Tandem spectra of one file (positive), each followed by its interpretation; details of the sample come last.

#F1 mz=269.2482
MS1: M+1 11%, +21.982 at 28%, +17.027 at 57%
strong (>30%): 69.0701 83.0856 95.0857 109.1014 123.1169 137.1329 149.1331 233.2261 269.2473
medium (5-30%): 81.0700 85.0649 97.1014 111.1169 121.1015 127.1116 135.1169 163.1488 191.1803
C17H33O2+; most likely C17H32O2 as [M+H]+. No structure assigned. Elutes at 60 s. CE 30.
Possible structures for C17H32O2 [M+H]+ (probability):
CC(O)CC1C(C)(O)CCC2C(C)(C)CCCC21C: 16%
something else: 84%

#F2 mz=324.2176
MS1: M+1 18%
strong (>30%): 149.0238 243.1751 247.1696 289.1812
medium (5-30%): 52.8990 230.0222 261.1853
Composition C18H30NO4+; not identified further. Elutes at 60 s. CE 30.

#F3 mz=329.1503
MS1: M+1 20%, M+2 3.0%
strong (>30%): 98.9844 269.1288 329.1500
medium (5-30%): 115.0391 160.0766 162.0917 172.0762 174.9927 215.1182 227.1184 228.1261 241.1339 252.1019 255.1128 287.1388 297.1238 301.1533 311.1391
Composition C18H21N2O4+; not identified further. Elutes at 61 s. CE 30.

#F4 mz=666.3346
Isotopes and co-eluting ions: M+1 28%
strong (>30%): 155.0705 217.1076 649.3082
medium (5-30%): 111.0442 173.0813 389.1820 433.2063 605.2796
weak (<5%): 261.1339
Fragment formulas: 649.3082 C30H49O15+, 217.1076 C10H17O5+, 155.0705 C8H11O3+. C30H52NO15+; most likely C30H48O15 as [M+NH4]+. No structure assigned. Elutes at 64 s. CE 30.
Possible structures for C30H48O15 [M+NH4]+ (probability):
O=C1CCCCC(=O)OCCOCCOC(=O)CCCCC(=O)OCCOCCOC(=O)CCCCC(=O)OCCOCCO1 (in silico): 21%
something else: 79%

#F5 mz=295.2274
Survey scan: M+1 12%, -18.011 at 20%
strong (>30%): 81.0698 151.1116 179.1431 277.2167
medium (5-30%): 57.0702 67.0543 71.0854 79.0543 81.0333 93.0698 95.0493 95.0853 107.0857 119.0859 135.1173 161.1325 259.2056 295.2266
C18H31O3+; most likely C18H30O3 as [M+H]+. No structure assigned. Elutes at 66 s. CE 30.

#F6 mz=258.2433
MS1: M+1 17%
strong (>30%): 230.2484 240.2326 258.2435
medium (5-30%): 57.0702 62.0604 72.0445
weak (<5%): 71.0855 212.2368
C15H32NO2+; most likely C15H31NO2 as [M+H]+. No structure assigned. Likely class: Carboxylic acids and derivatives. Elutes at 67 s. CE 30.
Possible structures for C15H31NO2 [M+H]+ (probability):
CCCCCCCCCCCCN(C=O)CCO (in silico): 20%
something else: 80%

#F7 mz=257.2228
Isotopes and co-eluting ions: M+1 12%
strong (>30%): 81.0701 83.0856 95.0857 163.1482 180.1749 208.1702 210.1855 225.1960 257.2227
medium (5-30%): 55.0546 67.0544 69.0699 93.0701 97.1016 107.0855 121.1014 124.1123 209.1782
Formula only (level 4): ion C14H29N2O2+; adduct uncertain. Elutes at 67 s. CE 30.

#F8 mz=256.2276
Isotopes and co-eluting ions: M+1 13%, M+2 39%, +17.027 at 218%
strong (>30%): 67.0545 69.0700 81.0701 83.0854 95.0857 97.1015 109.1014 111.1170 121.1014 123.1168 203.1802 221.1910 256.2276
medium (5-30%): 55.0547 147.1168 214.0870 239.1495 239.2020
Composition C15H30NO2+; not identified further. Elutes at 67 s. CE 30.

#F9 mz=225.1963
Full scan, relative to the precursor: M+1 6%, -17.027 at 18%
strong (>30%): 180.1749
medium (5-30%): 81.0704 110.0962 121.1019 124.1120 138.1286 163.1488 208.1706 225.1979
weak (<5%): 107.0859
Composition C13H25N2O+; not identified further. Possibly an in-source product of F7. Elutes at 68 s. CE 30.

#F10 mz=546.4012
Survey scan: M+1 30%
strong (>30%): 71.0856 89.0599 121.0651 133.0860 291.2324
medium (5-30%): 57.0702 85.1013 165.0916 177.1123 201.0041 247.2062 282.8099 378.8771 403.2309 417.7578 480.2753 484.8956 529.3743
C29H56NO8+; most likely C29H52O8 as [M+NH4]+. No structure assigned. Likely class: Phenol ethers. Elutes at 68 s. CE 30.
Possible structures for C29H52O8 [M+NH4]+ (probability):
CCCCCCCCCc1ccc(OCCOCCOCCOCCOCCOCCOCCO)cc1: 49%
CCCCCCC(C)(C)c1ccc(OCCOCCOCCOCCOCCOCCOCCO)cc1: 6%
CCC(C)CCC(CC)c1ccc(OCCOCCOCCOCCOCCOCCOCCO)cc1: 5%
CC(C)CCCCCCc1ccc(OCCOCCOCCOCCOCCOCCOCCO)cc1: 3%
something else: 37%

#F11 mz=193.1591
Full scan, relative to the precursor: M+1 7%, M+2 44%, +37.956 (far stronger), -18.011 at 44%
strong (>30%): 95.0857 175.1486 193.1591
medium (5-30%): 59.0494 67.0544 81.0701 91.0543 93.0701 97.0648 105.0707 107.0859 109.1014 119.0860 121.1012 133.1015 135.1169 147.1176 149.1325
Composition C13H21O+; not identified further. Possibly formed in the source. Elutes at 69 s. CE 30.

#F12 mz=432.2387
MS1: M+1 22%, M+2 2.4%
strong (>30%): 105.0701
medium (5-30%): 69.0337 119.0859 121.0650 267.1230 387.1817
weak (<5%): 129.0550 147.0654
Tentative composition C24H34NO6+. Elutes at 70 s. CE 30.

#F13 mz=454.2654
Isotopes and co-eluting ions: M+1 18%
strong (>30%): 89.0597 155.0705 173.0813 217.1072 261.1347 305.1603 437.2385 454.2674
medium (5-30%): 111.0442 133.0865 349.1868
Assigned ions: 437.2385 C20H37O10+, 305.1603 C14H25O7+, 261.1347 C12H21O6+, 217.1072 C10H17O5+, 173.0813 C8H13O4+, 155.0705 C8H11O3+. C20H40NO10+; most likely C20H36O10 as [M+NH4]+. No structure assigned. Elutes at 70 s. CE 30.
Possible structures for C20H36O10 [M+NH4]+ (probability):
O=C1CCCCC(=O)OCCOCCOCCOCCOCCOCCOCCO1 (in silico): 15%
something else: 85%

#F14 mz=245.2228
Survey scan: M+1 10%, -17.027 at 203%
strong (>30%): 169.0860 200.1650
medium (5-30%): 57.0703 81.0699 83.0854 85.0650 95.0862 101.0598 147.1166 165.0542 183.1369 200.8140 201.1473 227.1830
Composition C13H29N2O2+; not identified further. This ion alone may not settle the call. Elutes at 71 s. CE 30.

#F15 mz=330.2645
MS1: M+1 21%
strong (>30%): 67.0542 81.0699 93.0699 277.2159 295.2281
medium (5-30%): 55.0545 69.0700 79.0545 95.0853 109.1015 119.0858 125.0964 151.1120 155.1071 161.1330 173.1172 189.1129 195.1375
Assigned ions: 277.2159 C18H29O2+, 81.0699 C6H9+. C18H36NO4+; most likely C18H32O4 as [M+NH4]+. No structure assigned. Elutes at 71 s. CE 30.

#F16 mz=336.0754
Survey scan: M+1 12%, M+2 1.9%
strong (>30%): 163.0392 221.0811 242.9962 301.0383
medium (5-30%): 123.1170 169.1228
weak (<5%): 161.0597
Fragment formulas: 301.0383 C12H13O7S+, 242.9962 C9H7O6S+, 169.1228 C10H17O2+, 163.0392 C9H7O3+, 161.0597 C10H9O2+, 123.1170 C9H15+. C12H18NO8S+; most likely C12H14O8S as [M+NH4]+. No structure assigned. Elutes at 72 s. CE 30.

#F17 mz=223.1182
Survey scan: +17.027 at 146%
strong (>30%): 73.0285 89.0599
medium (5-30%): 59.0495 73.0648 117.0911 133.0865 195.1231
Assigned ions: 133.0865 C6H13O3+, 89.0599 C4H9O2+, 73.0648 C4H9O+, 73.0285 C3H5O2+. Composition C9H19O6+; not identified further. Likely class: Carboxylic acids and derivatives. Elutes at 75 s. CE 30.

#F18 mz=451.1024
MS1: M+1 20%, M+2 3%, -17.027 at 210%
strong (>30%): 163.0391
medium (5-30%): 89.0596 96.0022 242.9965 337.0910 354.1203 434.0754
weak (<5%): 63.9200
Composition C16H23N2O11S+; not identified further. This ion alone may not settle the call. Elutes at 79 s. CE 30.

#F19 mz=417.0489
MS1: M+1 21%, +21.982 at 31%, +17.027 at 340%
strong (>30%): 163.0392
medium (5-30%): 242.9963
Composition C16H17O11S+; not identified further. Elutes at 80 s. CE 30.

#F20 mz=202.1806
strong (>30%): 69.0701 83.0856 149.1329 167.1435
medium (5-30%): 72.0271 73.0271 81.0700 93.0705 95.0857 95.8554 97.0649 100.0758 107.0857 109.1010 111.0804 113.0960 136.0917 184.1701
Fragments: 167.1435 C11H19O+, 149.1329 C11H17+, 83.0856 C6H11+. Composition C11H24NO2+; not identified further. Elutes at 81 s. CE 30.

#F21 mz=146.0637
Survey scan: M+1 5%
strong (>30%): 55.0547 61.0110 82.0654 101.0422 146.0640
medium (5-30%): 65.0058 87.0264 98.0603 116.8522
Fragment formulas: 101.0422 C5H9S+, 61.0110 C2H5S+, 55.0547 C4H7+. Composition C6H12NOS+; not identified further. Elutes at 81 s. CE 30.

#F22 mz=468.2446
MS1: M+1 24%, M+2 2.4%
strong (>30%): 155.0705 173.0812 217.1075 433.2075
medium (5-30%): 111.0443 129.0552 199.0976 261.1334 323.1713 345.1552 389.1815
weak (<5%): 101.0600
C20H38NO11+; most likely C20H34O11 as [M+NH4]+. No structure assigned. Elutes at 82 s. CE 30.
Possible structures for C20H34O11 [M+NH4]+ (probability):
O=C(O)CCCCC(=O)OCCOCCOCCOCCOC(=O)CCCCC(=O)O: 7%
O=C(CCCCC(=O)OCCOCCOC(=O)CCCCC(=O)OCCO)OCCO (in silico): 5%
something else: 88%

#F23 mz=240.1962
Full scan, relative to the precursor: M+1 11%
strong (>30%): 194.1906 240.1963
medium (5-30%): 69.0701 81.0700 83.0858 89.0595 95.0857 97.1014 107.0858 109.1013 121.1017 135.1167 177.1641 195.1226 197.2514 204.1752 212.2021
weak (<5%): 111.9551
Fragment formulas: 194.1906 C13H24N+, 177.1641 C13H21+, 95.0857 C7H11+. Composition C14H26NO2+; not identified further. Elutes at 83 s. CE 30.

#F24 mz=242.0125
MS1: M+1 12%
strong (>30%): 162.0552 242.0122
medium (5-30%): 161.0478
C9H8NO5S+; most likely C9H7NO5S as [M+H]+. No structure assigned. Elutes at 85 s. CE 30.
Possible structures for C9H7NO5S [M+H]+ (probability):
(8-hydroxyquinolin-5-yl) hydrogen sulfate, O=S(=O)(O)Oc1ccc(O)c2ncccc12: 12%
something else: 88%

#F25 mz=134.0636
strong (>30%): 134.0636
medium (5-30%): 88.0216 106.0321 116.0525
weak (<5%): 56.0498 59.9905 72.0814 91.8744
Main product ions: 116.0525 C5H10NS+, 106.0321 C3H8NOS+, 88.0216 C3H6NS+, 59.9905 CH2NS+. C5H12NOS+; most likely C5H11NOS as [M+H]+. No structure assigned. Elutes at 86 s. CE 30.

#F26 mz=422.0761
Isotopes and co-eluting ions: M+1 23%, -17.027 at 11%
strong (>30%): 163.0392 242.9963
C15H20NO11S+; most likely C15H16O11S as [M+NH4]+. No structure assigned. Elutes at 86 s. CE 30.

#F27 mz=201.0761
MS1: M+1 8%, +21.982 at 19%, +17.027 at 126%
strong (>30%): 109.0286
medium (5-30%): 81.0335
Main product ions: 109.0286 C6H5O2+, 81.0335 C5H5O+. Composition C9H13O5+; not identified further. Elutes at 87 s. CE 30.
Possible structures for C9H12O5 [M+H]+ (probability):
dimethyl (1R,2R)-4-oxocyclopentane-1,2-dicarboxylate, COC(=O)C1CC(=O)CC1C(=O)OC: 7%
[(2S,6R)-2-methoxy-5-oxo-2H-pyran-6-yl]methyl acetate, COC1C=CC(=O)C(COC(C)=O)O1: 6%
something else: 87%

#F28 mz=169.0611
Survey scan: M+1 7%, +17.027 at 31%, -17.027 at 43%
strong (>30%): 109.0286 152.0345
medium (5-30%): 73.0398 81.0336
Composition C7H9N2O3+; not identified further. Elutes at 94 s. CE 30.

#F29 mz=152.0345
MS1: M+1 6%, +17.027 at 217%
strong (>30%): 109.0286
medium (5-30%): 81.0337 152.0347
Composition C7H6NO3+; not identified further. Possibly formed in the source. Elutes at 94 s. CE 30.

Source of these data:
Mass spectrometer: Thermo Q Exactive Plus Orbitrap
Method: HILIC, positive mode
Run type: pooled QC
Run details: material: Jejunum
Title: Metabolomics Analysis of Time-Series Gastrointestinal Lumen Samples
